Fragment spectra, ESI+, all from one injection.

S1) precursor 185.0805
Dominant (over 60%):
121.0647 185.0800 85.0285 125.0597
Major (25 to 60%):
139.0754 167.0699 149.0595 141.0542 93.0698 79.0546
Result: Level 4: C9H12O4 | [M+H]+. It comes off at 0.5 min.
Fragment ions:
  m/z 79.0546 C6H7+
  m/z 85.0285 C4H5O2+
  m/z 93.0698 C7H9+ (loss of C2H4O4)
  m/z 121.0647 C8H9O+ (loss of CH2O2 + H2O)
  m/z 125.0597 C7H9O2+ (loss of C2H4O2)
  m/z 139.0754 C8H11O2+ (loss of CH2O2)
  m/z 141.0542 C7H9O3+ (loss of C2H4O)
  m/z 149.0595 C9H9O2+ (loss of 2 H2O)
  m/z 167.0699 C9H11O3+ (loss of H2O)
  m/z 185.0800 C9H13O4+ precursor

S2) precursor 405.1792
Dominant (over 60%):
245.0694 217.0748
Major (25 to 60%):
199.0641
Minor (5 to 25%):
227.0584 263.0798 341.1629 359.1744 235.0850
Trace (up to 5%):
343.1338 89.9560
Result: No confident match or formula. It comes off at 0.8 min.

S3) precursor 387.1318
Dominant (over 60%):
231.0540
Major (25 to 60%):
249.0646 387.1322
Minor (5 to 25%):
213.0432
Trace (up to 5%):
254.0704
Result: Not annotated. It comes off at 2.5 min.

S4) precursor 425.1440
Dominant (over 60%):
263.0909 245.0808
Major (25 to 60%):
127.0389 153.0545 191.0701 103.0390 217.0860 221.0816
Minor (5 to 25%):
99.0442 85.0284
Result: The ion is C20H25O10+. Estimated probability 0.98. It comes off at 2.5 min.
Fragment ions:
  m/z 85.0284 C4H5O2+
  m/z 99.0442 C5H7O2+
  m/z 103.0390 C4H7O3+
  m/z 127.0389 C6H7O3+
  m/z 153.0545 C8H9O3+
  m/z 191.0701 C11H11O3+
  m/z 217.0860 C13H13O3+
  m/z 221.0816 C12H13O4+
  m/z 245.0808 C14H13O4+
  m/z 263.0909 C14H15O5+

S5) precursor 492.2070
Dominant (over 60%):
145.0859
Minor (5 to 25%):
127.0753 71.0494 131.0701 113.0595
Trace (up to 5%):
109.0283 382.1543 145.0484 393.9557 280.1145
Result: Ion C21H34NO12+, likely [M+NH4]+ of C21H30O12; structure open. Estimated probability 0.90. It comes off at 3.0 min.
Fragment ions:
  m/z 71.0494 C4H7O+
  m/z 113.0595 C6H9O2+
  m/z 127.0753 C7H11O2+
  m/z 131.0701 C6H11O3+
  m/z 145.0859 C7H13O3+

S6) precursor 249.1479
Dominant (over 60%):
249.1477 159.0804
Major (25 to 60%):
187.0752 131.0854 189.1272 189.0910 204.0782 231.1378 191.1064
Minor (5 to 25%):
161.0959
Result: The ion is C15H21O3+. Estimated probability 1.00. It comes off at 3.0 min.
Fragment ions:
  m/z 131.0854 C10H11+
  m/z 159.0804 C11H11O+ (loss of C4H10O2)
  m/z 161.0959 C11H13O+ (loss of C4H8O2)
  m/z 187.0752 C12H11O2+ (loss of C3H10O)
  m/z 189.0910 C12H13O2+ (loss of C3H8O)
  m/z 189.1272 C13H17O+ (loss of C2H4O2)
  m/z 191.1064 C12H15O2+ (loss of C3H6O)
  m/z 231.1378 C15H19O2+ (loss of H2O)
  m/z 249.1477 C15H21O3+ precursor

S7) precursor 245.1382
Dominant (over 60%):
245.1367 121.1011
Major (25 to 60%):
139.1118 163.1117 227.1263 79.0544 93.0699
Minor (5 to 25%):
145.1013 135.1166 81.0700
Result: Ion C12H21O5+, likely [M+H]+ of C12H20O5; structure open. Estimated probability 0.92. It comes off at 3.0 min.
Fragment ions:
  m/z 79.0544 C6H7+
  m/z 81.0700 C6H9+
  m/z 93.0699 C7H9+
  m/z 121.1011 C9H13+
  m/z 135.1166 C10H15+
  m/z 139.1118 C9H15O+
  m/z 145.1013 C11H13+
  m/z 163.1117 C11H15O+ (loss of CH6O4)
  m/z 245.1367 C12H21O5+ precursor
Ranked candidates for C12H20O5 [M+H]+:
  0.09 Pandangolide 1a, CC1CCCCCC(O)C(=O)C(O)CC(=O)O1
  0.05 6-[5-(carboxymethyl)oxolan-2-yl]hexanoic acid, O=C(O)CCCCCC1CCC(CC(=O)O)O1
  0.03 O=C(O)CCCCCCCC1OC(=O)CC1O
  0.83 none of these

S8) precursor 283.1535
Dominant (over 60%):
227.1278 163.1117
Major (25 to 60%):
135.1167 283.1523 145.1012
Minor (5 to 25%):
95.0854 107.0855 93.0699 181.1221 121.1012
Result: The ion is C15H23O5+. Estimated probability 1.00. It comes off at 3.3 min.
Fragment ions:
  m/z 93.0699 C7H9+
  m/z 95.0854 C7H11+
  m/z 107.0855 C8H11+
  m/z 121.1012 C9H13+
  m/z 135.1167 C10H15+
  m/z 145.1012 C11H13+
  m/z 163.1117 C11H15O+
  m/z 181.1221 C11H17O2+
  m/z 227.1278 C12H19O4+ (loss of C3H4O)
  m/z 283.1523 C15H23O5+ precursor

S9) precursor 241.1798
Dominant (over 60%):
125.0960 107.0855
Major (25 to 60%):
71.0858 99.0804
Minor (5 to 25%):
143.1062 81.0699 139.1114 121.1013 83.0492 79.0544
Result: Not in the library, but it fragments like FA 18:3;O offset by -54.0470 = -C4H6. So [M+H]+ of C14H24O3. The scaffold is a hypothesis. It comes off at 4.1 min.
Fragment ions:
  m/z 71.0858 C5H11+
  m/z 79.0544 C6H7+
  m/z 81.0699 C6H9+
  m/z 83.0492 C5H7O+
  m/z 99.0804 C6H11O+
  m/z 107.0855 C8H11+
  m/z 121.1013 C9H13+
  m/z 125.0960 C8H13O+

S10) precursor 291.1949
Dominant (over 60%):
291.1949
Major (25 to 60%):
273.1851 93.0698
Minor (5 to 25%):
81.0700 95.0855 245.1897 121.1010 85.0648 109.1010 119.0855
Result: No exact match. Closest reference: FA 18:3;O ([M+H-H2O]+ 277.2162), shifted by +13.9793 (+O -H2). That gives C18H27O3+. The scaffold is a hypothesis. It comes off at 4.4 min.
Fragment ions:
  m/z 81.0700 C6H9+
  m/z 85.0648 C5H9O+
  m/z 93.0698 C7H9+
  m/z 95.0855 C7H11+
  m/z 109.1010 C8H13+
  m/z 119.0855 C9H11+
  m/z 121.1010 C9H13+
  m/z 273.1851 C18H25O2+ (loss of H2O)
  m/z 291.1949 C18H27O3+ precursor

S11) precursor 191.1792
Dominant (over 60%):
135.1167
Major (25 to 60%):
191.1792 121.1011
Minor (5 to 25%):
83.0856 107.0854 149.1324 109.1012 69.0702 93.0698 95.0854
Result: The ion is C14H23+. Estimated probability 1.00. It comes off at 4.5 min.
Fragment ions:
  m/z 69.0702 C5H9+
  m/z 83.0856 C6H11+
  m/z 93.0698 C7H9+ (loss of C7H14)
  m/z 95.0854 C7H11+ (loss of C7H12)
  m/z 107.0854 C8H11+ (loss of C6H12)
  m/z 109.1012 C8H13+ (loss of C6H10)
  m/z 121.1011 C9H13+ (loss of C5H10)
  m/z 135.1167 C10H15+ (loss of C4H8)
  m/z 149.1324 C11H17+ (loss of C3H6)
  m/z 191.1792 C14H23+ precursor

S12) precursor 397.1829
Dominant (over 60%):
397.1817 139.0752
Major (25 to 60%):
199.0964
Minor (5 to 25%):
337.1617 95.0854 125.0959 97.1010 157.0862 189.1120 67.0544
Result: Ion C18H30NaO8+, likely [M+Na]+ of C18H30O8; structure open. Estimated probability 0.95. It comes off at 4.6 min.
Fragment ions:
  m/z 67.0544 C5H7+
  m/z 95.0854 C7H11+
  m/z 97.1010 C7H13+
  m/z 125.0959 C8H13O+
  m/z 139.0752 C8H11O2+
  m/z 157.0862 C8H13O3+
  m/z 189.1120 C9H17O4+
  m/z 199.0964 C10H15O4+
  m/z 337.1617 C16H26NaO6+ (loss of C2H4O2)
  m/z 397.1817 C18H30NaO8+ precursor

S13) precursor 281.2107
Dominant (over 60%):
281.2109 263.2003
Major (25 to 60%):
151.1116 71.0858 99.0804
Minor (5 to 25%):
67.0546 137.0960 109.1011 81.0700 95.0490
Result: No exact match. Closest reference: FA 18:2;O ([M+H-H2O]+ 279.2319), shifted by +1.9793 (+O -CH2). That gives C17H29O3+. The scaffold is a hypothesis. It comes off at 4.8 min.
Fragment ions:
  m/z 67.0546 C5H7+
  m/z 71.0858 C5H11+
  m/z 81.0700 C6H9+
  m/z 95.0490 C6H7O+
  m/z 99.0804 C6H11O+
  m/z 109.1011 C8H13+
  m/z 137.0960 C9H13O+
  m/z 151.1116 C10H15O+
  m/z 263.2003 C17H27O2+ (loss of H2O)
  m/z 281.2109 C17H29O3+ precursor

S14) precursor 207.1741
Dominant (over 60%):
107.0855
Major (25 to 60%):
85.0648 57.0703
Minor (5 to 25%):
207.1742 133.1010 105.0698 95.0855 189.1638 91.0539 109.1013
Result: The ion is C14H23O+. Estimated probability 1.00. It comes off at 5.4 min.
Fragment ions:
  m/z 57.0703 C4H9+
  m/z 85.0648 C5H9O+
  m/z 91.0539 C7H7+
  m/z 95.0855 C7H11+
  m/z 105.0698 C8H9+
  m/z 107.0855 C8H11+
  m/z 109.1013 C8H13+ (loss of C6H10O)
  m/z 133.1010 C10H13+ (loss of C4H10O)
  m/z 189.1638 C14H21+ (loss of H2O)
  m/z 207.1742 C14H23O+ precursor

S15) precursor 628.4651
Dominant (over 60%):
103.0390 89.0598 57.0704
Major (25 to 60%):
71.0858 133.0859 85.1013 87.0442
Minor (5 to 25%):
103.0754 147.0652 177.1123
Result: Ion C31H66NO11+, likely [M+NH4]+ of C31H62O11; structure open. Likely class: Carboxylic acids and derivatives. Estimated probability 0.93. It comes off at 5.8 min.
Fragment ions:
  m/z 57.0704 C4H9+
  m/z 71.0858 C5H11+
  m/z 85.1013 C6H13+
  m/z 87.0442 C4H7O2+
  m/z 89.0598 C4H9O2+
  m/z 103.0390 C4H7O3+
  m/z 103.0754 C5H11O2+
  m/z 133.0859 C6H13O3+
  m/z 147.0652 C6H11O4+
  m/z 177.1123 C8H17O4+
Ranked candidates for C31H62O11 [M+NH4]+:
  0.49 CCCCCCCCCCCCCOCCOCCOCCOCCOCCOCCOCCOCCOCC(=O)O
  0.51 none of these

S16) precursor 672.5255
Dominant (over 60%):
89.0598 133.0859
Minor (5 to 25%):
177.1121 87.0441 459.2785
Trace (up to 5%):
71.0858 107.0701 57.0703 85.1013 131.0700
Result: Ion C34H74NO11+, likely [M+NH4]+ of C34H70O11; structure open. Likely class: Organooxygen compounds. Estimated probability 0.92. It comes off at 6.3 min.
Fragment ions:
  m/z 71.0858 C5H11+
  m/z 87.0441 C4H7O2+
  m/z 89.0598 C4H9O2+
  m/z 133.0859 C6H13O3+
  m/z 177.1121 C8H17O4+
  m/z 459.2785 C20H43O11+
Ranked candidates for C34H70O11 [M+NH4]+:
  0.28 CCCCCCCCCCCCCCOCCOCCOCCOCCOCCOCCOCCOCCOCCOCCO
  0.05 CCCCCCCCCCCCC(C)OCCOCCOCCOCCOCCOCCOCCOCCOCCOCCO (in silico)
  0.67 none of these

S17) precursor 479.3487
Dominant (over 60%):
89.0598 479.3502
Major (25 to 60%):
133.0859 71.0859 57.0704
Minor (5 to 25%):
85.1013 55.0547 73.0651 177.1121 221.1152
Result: The ion is C30H48NaO3+. This ion alone may not settle the call. Estimated probability 0.94. It comes off at 6.5 min.
Fragment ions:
  m/z 55.0547 C4H7+
  m/z 57.0704 C4H9+
  m/z 71.0859 C5H11+
  m/z 73.0651 C4H9O+
  m/z 85.1013 C6H13+
  m/z 221.1152 C11H18NaO3+
  m/z 479.3502 C30H48NaO3+ precursor

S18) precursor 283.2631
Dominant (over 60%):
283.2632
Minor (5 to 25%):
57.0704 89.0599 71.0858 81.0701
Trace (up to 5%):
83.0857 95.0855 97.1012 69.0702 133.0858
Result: The ion is C18H35O2+. May be an in-source fragment. Estimated probability 1.00. It comes off at 6.7 min.
Fragment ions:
  m/z 57.0704 C4H9+
  m/z 69.0702 C5H9+
  m/z 71.0858 C5H11+
  m/z 81.0701 C6H9+
  m/z 83.0857 C6H11+
  m/z 95.0855 C7H11+
  m/z 97.1012 C7H13+
  m/z 283.2632 C18H35O2+ precursor

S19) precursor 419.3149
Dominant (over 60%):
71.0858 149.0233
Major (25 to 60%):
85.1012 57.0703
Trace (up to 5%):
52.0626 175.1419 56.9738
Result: Level 4: C26H42O4 | [M+H]+. It comes off at 7.4 min.
Fragment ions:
  m/z 57.0703 C4H9+
  m/z 71.0858 C5H11+
  m/z 85.1012 C6H13+
  m/z 149.0233 C8H5O3+

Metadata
Organism or sample type: Homo sapiens
Instrument: Q Exactive
Study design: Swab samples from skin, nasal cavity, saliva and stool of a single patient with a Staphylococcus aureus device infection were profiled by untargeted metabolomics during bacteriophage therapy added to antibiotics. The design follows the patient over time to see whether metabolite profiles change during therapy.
Material: nasal cavity swab
Time: day 11
Method: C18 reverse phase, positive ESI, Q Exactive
Extract: ethanol-water (1:1)
Treatment: bacteriophage therapy with antibiotics
Clinical group: Staphylococcus aureus device infection
Study: Bacteriophage
